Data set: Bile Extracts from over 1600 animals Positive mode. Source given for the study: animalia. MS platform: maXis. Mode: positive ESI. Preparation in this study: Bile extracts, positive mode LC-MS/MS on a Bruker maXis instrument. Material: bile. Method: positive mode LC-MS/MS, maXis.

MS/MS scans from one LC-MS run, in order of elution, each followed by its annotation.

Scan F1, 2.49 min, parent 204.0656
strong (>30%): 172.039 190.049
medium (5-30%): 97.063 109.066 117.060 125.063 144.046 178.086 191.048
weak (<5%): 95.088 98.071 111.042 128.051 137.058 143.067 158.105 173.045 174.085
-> Likely formula C11H9NO3 ([M+H]+, ion C11H10NO3+). Class: Quinolines and derivatives. Estimated probability 0.94.
Chance of each structure for C11H9NO3 [M+H]+: methyl 4-oxo-1H-quinoline-3-carboxylate, COC(=O)c1c[nH]c2ccccc2c1=O (0.16); other (0.84)
Peak formulas, by exact mass: 144.046 C9H6NO+; 172.039 C10H6NO2+; 190.049 C10H8NO3+

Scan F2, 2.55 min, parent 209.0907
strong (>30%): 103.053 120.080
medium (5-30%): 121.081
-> Likely formula C10H12N2O3 ([M+H]+, ion C10H13N2O3+). Estimated probability 0.95.
Chance of each structure for C10H12N2O3 [M+H]+: N-carbamoylphenylalanine, NC(=O)NC(Cc1ccccc1)C(=O)O (0.46); other (0.54)
Peak formulas, by exact mass: 103.053 C8H7+; 120.080 C8H10N+

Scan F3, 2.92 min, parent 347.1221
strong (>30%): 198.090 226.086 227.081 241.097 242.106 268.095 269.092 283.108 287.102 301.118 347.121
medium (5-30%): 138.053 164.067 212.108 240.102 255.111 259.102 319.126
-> Ion formula probably C17H19N2O6+. Estimated probability 0.83.
Peak formulas, by exact mass: 138.053 C7H8NO2+; 198.090 C13H12NO+; 212.108 C14H14NO+; 226.086 C14H12NO2+; 227.081 C13H11N2O2+; 240.102 C15H14NO2+; 241.097 C14H13N2O2+; 255.111 C15H15N2O2+; 268.095 C16H14NO3+; 269.092 C15H13N2O3+; 283.108 C16H15N2O3+; 287.102 C15H15N2O4+; 301.118 C16H17N2O4+; 319.126 C16H19N2O5+; 347.121 C17H19N2O6+ (precursor)

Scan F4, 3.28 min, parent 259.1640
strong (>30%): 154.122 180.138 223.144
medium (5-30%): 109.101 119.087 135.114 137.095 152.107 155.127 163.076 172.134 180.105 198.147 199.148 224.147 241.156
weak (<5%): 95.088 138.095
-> Likely formula C12H22N2O4 ([M+H]+, ion C12H23N2O4+). Estimated probability 0.82.
Peak formulas, by exact mass: 109.101 C8H13+; 119.087 C9H11+; 135.114 C5H15N2O2+; 137.095 C9H13O+; 152.107 C9H14NO+; 154.122 C9H16NO+; 163.076 C10H11O2+; 172.134 C9H18NO2+; 180.138 C11H18NO+; 198.147 C11H20NO2+; 223.144 C12H19N2O2+; 241.156 C12H21N2O3+

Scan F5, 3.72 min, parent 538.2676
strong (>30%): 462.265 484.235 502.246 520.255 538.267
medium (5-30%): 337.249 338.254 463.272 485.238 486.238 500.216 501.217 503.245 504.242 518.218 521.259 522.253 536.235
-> Ion C26H33FN9O3+; neutral C26H32FN9O3, RDBE 15; structure open.
Peak formulas, by exact mass: 463.272 C25H32FN8+; 484.235 C26H27FN9+; 502.246 C26H29FN9O+; 503.245 C26H31N8O3+; 504.242 C25H30N9O3+; 520.255 C26H31FN9O2+; 538.267 C26H33FN9O3+ (precursor)

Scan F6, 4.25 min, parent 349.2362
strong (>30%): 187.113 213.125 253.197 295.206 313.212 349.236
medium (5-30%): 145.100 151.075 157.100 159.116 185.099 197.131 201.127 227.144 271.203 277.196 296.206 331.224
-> Likely formula C21H32O4 ([M+H]+, ion C21H33O4+). Estimated probability 0.80.
Chance of each structure for C21H32O4 [M+H]+: CC(=O)C1(O)CCC2C3CCC4CC(O)CCC4(C)C3C(=O)CC21C (0.17); 3b,15b,17a-Trihydroxy-pregnenone, CC(=O)C1(O)CC(O)C2C3CC=C4CC(O)CCC4(C)C3CCC21C (0.08); CC(=O)C1CCC2C3C(=O)CC4CC(O)CCC4(C)C3C(O)CC12C (0.07); CC(=O)C1C(O)CC2C3CCC4CC(O)CCC4(C)C3CC(=O)C21C (0.06); other (0.62)
Peak formulas, by exact mass: 145.100 C11H13+; 151.075 C9H11O2+; 157.100 C12H13+; 159.116 C12H15+; 187.113 C13H15O+; 201.127 C14H17O+; 253.197 C19H25+; 271.203 C19H27O+; 277.196 C21H25+; 295.206 C21H27O+; 313.212 C21H29O2+; 331.224 C21H31O3+; 349.236 C21H33O4+ (precursor)

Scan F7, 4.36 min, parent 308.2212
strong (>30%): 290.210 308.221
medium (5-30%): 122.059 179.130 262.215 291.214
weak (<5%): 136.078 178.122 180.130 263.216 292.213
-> Likely formula C18H29NO3 ([M+H]+, ion C18H30NO3+). Estimated probability 0.95.
Chance of each structure for C18H29NO3 [M+H]+: 1-hydroxy-12-(5-hydroxy-6-methylpyridin-2-yl)dodecan-6-one, Cc1nc(CCCCCCC(=O)CCCCCO)ccc1O (0.06); 12-(4-hydroxyanilino)dodecanoic acid, O=C(O)CCCCCCCCCCCNc1ccc(O)cc1 (0.04); O=C(O)CC1(CN2CC3(CCCCC3)CC2=O)CCCCC1 (0.03); other (0.87)
Peak formulas, by exact mass: 122.059 C7H8NO+; 262.215 C17H28NO+; 290.210 C18H28NO2+

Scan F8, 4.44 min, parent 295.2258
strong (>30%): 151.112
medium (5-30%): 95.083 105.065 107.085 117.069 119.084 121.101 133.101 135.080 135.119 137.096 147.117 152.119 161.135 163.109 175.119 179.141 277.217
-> Composition C18H31O3+; not identified further. Estimated probability 1.00.
Peak formulas, by exact mass: 107.085 C8H11+; 117.069 C9H9+; 119.084 C9H11+; 121.101 C9H13+; 133.101 C10H13+; 135.080 C9H11O+; 137.096 C9H13O+; 147.117 C11H15+; 151.112 C10H15O+; 179.141 C12H19O+; 277.217 C18H29O2+

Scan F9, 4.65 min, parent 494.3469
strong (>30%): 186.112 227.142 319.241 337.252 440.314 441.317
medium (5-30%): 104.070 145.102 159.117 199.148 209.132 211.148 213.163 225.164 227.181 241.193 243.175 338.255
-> Composition C28H48NO6+; not identified further. Estimated probability 1.00.
Peak formulas, by exact mass: 104.070 C4H10NO2+; 145.102 C11H13+; 159.117 C12H15+; 186.112 C9H16NO3+; 199.148 C15H19+; 209.132 C16H17+; 211.148 C16H19+; 213.163 C16H21+; 225.164 C17H21+; 227.142 C16H19O+; 227.181 C17H23+; 241.193 C18H25+; 243.175 C17H23O+; 440.314 C28H42NO3+

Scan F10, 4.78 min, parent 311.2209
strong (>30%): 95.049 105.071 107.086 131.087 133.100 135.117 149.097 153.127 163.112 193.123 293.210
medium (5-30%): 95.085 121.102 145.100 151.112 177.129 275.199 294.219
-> Composition C18H31O4+; not identified further. Estimated probability 1.00.
Peak formulas, by exact mass: 95.049 C6H7O+; 95.085 C7H11+; 105.071 C8H9+; 107.086 C8H11+; 121.102 C9H13+; 131.087 C10H11+; 133.100 C10H13+; 135.117 C10H15+; 145.100 C11H13+; 149.097 C10H13O+; 151.112 C10H15O+; 153.127 C10H17O+; 163.112 C11H15O+; 177.129 C12H17O+; 193.123 C12H17O2+; 275.199 C18H27O2+; 293.210 C18H29O3+

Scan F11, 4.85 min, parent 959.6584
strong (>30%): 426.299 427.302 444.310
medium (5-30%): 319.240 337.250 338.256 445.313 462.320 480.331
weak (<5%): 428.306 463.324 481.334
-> Composition C54H91N2O12+; not identified further. Class: Steroids and steroid derivatives. Estimated probability 0.95.
Chance of each structure for C27H45NO6 [2M+H]+: Cholylsarcosine, CC(CCC(=O)N(C)CC(=O)O)C1CCC2C3C(O)CC4CC(O)CCC4(C)C3CC(O)C12C (0.13); COC1CC2CC(O)CCC2(C)C2CC(O)C3(C)C(C(C)CCC(=O)NCC(=O)O)CCC3C12 (0.13); COC1CCC2(C)C(C1)CC(O)C1C2CC(O)C2(C)C(C(C)CCC(=O)NCC(=O)O)CCC12 (0.10); COC(=O)CNC(=O)CCC(C)C1CCC2C3C(O)CC4CC(O)CCC4(C)C3CC(O)C12C (in silico) (0.09); Ala-CA, CC(NC(=O)CCC(C)C1CCC2C3C(O)CC4CC(O)CCC4(C)C3CC(O)C12C)C(=O)O (0.06); other (0.49)
Peak formulas, by exact mass: 426.299 C27H40NO3+; 444.310 C27H42NO4+; 462.320 C27H44NO5+; 480.331 C27H46NO6+

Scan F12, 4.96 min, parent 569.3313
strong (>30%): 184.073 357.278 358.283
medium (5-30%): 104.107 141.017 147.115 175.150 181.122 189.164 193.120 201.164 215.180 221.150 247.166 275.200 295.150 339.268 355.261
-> Formula C30H48O10, ion [M+H]+. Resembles 23-carboxy-7-hydroxy-24-norcholan-3-yl b-D-glucopyranosiduronic acid (CC(CCC(=O)O)C1CCC2C3C(O)CC4CC(OC5OC(C(=O)O)C(O)C(O)C5O)CCC4(C)C3CCC12C) but not peak for peak; possibly an isomer.
Peak formulas, by exact mass: 141.017 C6H5O4+; 147.115 C11H15+; 181.122 C11H17O2+; 189.164 C14H21+; 193.120 C12H17O2+; 201.164 C15H21+; 215.180 C16H23+; 275.200 C18H27O2+; 339.268 C24H35O+; 355.261 C24H35O2+; 357.278 C24H37O2+

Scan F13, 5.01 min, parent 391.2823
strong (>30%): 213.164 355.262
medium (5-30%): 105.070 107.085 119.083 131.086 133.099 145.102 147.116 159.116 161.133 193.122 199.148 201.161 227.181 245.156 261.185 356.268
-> C24H40O5, seen as [M+H-H2O]+. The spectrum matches cholic acid, CC(CCC(=O)O)C1CCC2C3C(O)CC4CC(O)CCC4(C)C3CC(O)C12C (MSI level 2). Ambiguous: CC(CCC(=O)O)C1CCC2(O)C3C(O)CC4CC(O)CCC4(C)C3CCC12C fits too.
Peak formulas, by exact mass: 105.070 C8H9+; 107.085 C8H11+; 131.086 C10H11+; 145.102 C11H13+; 147.116 C11H15+; 159.116 C12H15+; 161.133 C12H17+; 193.122 C12H17O2+; 199.148 C15H19+; 201.161 C15H21+; 213.164 C16H21+; 227.181 C17H23+; 261.185 C17H25O2+; 355.262 C24H35O2+

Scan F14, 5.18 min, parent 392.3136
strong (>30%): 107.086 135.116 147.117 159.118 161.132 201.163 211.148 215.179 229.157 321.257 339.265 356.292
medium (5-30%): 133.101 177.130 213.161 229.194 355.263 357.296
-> Composition C24H42NO3+; not identified further. Class: Steroids and steroid derivatives. Estimated probability 0.93.
Peak formulas, by exact mass: 107.086 C8H11+; 133.101 C10H13+; 135.116 C10H15+; 147.117 C11H15+; 159.118 C12H15+; 161.132 C12H17+; 201.163 C15H21+; 211.148 C16H19+; 213.161 C16H21+; 215.179 C16H23+; 229.194 C17H25+; 321.257 C24H33+; 339.265 C24H35O+; 356.292 C24H38NO+

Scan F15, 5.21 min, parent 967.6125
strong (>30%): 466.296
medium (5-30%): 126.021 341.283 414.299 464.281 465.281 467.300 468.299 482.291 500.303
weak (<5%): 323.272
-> Composition C52H91N2O10S2+; not identified further. Class: Steroids and steroid derivatives. Estimated probability 0.95.
Peak formulas, by exact mass: 126.021 C2H8NO3S+

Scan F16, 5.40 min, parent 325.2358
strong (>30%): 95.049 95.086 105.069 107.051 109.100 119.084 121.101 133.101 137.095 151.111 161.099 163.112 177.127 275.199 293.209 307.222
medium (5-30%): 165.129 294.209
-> Ion formula probably C19H33O4+. Estimated probability 0.82.
Peak formulas, by exact mass: 95.049 C6H7O+; 95.086 C7H11+; 105.069 C8H9+; 109.100 C8H13+; 119.084 C9H11+; 121.101 C9H13+; 133.101 C10H13+; 137.095 C9H13O+; 151.111 C10H15O+; 163.112 C11H15O+; 177.127 C12H17O+; 275.199 C18H27O2+; 293.209 C18H29O3+

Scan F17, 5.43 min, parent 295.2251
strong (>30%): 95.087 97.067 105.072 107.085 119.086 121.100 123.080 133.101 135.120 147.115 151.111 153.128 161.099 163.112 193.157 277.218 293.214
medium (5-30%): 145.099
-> Composition C18H31O3+; not identified further. Estimated probability 1.00.
Peak formulas, by exact mass: 95.087 C7H11+; 107.085 C8H11+; 119.086 C9H11+; 121.100 C9H13+; 123.080 C8H11O+; 133.101 C10H13+; 145.099 C11H13+; 147.115 C11H15+; 151.111 C10H15O+; 153.128 C10H17O+; 163.112 C11H15O+; 193.157 C13H21O+; 277.218 C18H29O2+

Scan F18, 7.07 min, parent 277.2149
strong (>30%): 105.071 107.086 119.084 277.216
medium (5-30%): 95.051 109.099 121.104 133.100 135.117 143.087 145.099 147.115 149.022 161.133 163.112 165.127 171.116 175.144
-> Composition C18H29O2+; not identified further. Estimated probability 1.00.
Peak formulas, by exact mass: 105.071 C8H9+; 107.086 C8H11+; 109.099 C8H13+; 119.084 C9H11+; 133.100 C10H13+; 135.117 C10H15+; 147.115 C11H15+; 161.133 C12H17+; 163.112 C11H15O+; 165.127 C11H17O+; 277.216 C18H29O2+ (precursor)

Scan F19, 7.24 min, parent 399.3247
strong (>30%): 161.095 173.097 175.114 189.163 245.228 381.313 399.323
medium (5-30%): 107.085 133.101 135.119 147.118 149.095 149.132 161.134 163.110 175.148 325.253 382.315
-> Composition C27H43O2+; not identified further. Class: Steroids and steroid derivatives. Estimated probability 1.00.
Peak formulas, by exact mass: 107.085 C8H11+; 133.101 C10H13+; 147.118 C11H15+; 149.095 C10H13O+; 149.132 C11H17+; 161.095 C11H13O+; 163.110 C11H15O+; 173.097 C12H13O+; 175.148 C13H19+; 189.163 C14H21+; 245.228 C18H29+; 325.253 C23H33O+; 381.313 C27H41O+; 399.323 C27H43O2+ (precursor)

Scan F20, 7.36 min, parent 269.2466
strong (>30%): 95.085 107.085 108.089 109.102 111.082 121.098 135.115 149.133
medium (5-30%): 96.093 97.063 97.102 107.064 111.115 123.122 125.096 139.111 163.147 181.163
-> Composition C17H33O2+; not identified further. Estimated probability 1.00.
Peak formulas, by exact mass: 95.085 C7H11+; 97.063 C6H9O+; 97.102 C7H13+; 107.085 C8H11+; 109.102 C8H13+; 111.115 C8H15+; 125.096 C8H13O+; 135.115 C10H15+; 139.111 C9H15O+

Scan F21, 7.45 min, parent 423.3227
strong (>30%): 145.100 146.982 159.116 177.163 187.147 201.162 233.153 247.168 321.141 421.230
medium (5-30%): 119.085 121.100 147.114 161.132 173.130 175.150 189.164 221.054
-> Composition C29H43O2+; not identified further. Estimated probability 0.96.
Peak formulas, by exact mass: 119.085 C9H11+; 121.100 C9H13+; 145.100 C11H13+; 159.116 C12H15+; 161.132 C12H17+; 173.130 C13H17+; 177.163 C13H21+; 187.147 C14H19+; 189.164 C14H21+; 201.162 C15H21+; 233.153 C15H21O2+; 247.168 C16H23O2+

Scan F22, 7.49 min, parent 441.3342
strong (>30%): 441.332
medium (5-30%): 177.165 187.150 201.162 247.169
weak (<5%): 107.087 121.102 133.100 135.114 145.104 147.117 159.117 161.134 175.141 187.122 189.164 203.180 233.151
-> Composition C29H45O3+; not identified further. Estimated probability 1.00.
Peak formulas, by exact mass: 107.087 C8H11+; 121.102 C9H13+; 133.100 C10H13+; 147.117 C11H15+; 159.117 C12H15+; 161.134 C12H17+; 177.165 C13H21+; 189.164 C14H21+; 201.162 C15H21+; 203.180 C15H23+; 233.151 C15H21O2+; 247.169 C16H23O2+; 441.332 C29H45O3+ (precursor)

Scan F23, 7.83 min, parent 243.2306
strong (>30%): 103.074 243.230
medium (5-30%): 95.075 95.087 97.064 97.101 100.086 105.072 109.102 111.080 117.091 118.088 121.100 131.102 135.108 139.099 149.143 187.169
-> Likely formula C15H30O2 ([M+H]+, ion C15H31O2+). Estimated probability 0.97.
Chance of each structure for C15H30O2 [M+H]+: Methyl tetradecanoate, CCCCCCCCCCCCCC(=O)OC (0.47); other (0.53)
Peak formulas, by exact mass: 97.064 C6H9O+; 97.101 C7H13+; 103.074 C5H11O2+; 109.102 C8H13+; 111.080 C7H11O+; 117.091 C6H13O2+; 121.100 C9H13+; 187.169 C11H23O2+; 243.230 C15H31O2+ (precursor)

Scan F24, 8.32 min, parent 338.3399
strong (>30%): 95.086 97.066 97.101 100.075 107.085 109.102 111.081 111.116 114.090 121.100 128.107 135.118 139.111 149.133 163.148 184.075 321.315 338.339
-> Best formula C22H43NO as [M+H]+; not identified further.
Peak formulas, by exact mass: 95.086 C7H11+; 97.066 C6H9O+; 97.101 C7H13+; 100.075 C5H10NO+; 107.085 C8H11+; 109.102 C8H13+; 111.081 C7H11O+; 111.116 C8H15+; 114.090 C6H12NO+; 121.100 C9H13+; 128.107 C7H14NO+; 135.118 C10H15+; 139.111 C9H15O+; 149.133 C11H17+; 163.148 C12H19+; 321.315 C22H41O+; 338.339 C22H44NO+ (precursor)

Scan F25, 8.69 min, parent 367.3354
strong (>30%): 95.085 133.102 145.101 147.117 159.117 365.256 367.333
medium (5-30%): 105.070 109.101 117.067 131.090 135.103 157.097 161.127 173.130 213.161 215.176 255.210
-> Composition C27H43+; not identified further. Class: Steroids and steroid derivatives. Estimated probability 0.99.
Chance of each structure for C27H46O2 [M+H-2H2O]+: 20S-Hydroxycholesterol, CC(C)CCCC(C)(O)C1CCC2C3CC=C4CC(O)CCC4(C)C3CCC21C (0.07); 7alpha-Hydroxycholesterol, CC(C)CCCC(C)C1CCC2C3C(O)C=C4CC(O)CCC4(C)C3CCC12C (0.03); other (0.90)
Peak formulas, by exact mass: 95.085 C7H11+; 105.070 C8H9+; 109.101 C8H13+; 133.102 C10H13+; 145.101 C11H13+; 147.117 C11H15+; 159.117 C12H15+; 255.210 C19H27+; 367.333 C27H43+ (precursor)

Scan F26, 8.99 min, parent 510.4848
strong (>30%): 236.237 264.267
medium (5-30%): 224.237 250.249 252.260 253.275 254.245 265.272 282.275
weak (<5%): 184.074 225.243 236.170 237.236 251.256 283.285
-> Lipid: Cer 32:1;O2 (C32H63NO3, [M+H]+).
Peak formulas, by exact mass: 224.237 C15H30N+; 236.237 C16H30N+; 254.245 C16H32NO+; 264.267 C18H34N+

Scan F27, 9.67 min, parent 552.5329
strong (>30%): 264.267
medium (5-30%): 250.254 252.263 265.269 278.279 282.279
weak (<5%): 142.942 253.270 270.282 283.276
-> Head-group and chain ions give ceramide: Cer 18:1;O2/17:0, C35H69NO3, [M+H]+.
Peak formulas, by exact mass: 250.254 C17H32N+; 264.267 C18H34N+; 282.279 C18H36NO+

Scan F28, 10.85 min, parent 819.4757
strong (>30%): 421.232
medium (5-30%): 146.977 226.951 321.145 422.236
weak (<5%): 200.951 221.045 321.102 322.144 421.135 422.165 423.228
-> Composition C36H78NaO14P2+; not identified further. Estimated probability 0.97.
Peak formulas, by exact mass: 226.951 C4H5O7P2+

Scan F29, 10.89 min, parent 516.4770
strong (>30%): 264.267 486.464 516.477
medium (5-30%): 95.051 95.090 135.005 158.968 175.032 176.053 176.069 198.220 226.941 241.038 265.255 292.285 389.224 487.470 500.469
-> Level 3: Cer 18:1;O2/16:2 | C34H63NO3 | [M+H-H2O]+.
Peak formulas, by exact mass: 198.220 C13H28N+; 264.267 C18H34N+; 486.464 C33H60NO+; 516.477 C34H62NO2+ (precursor)
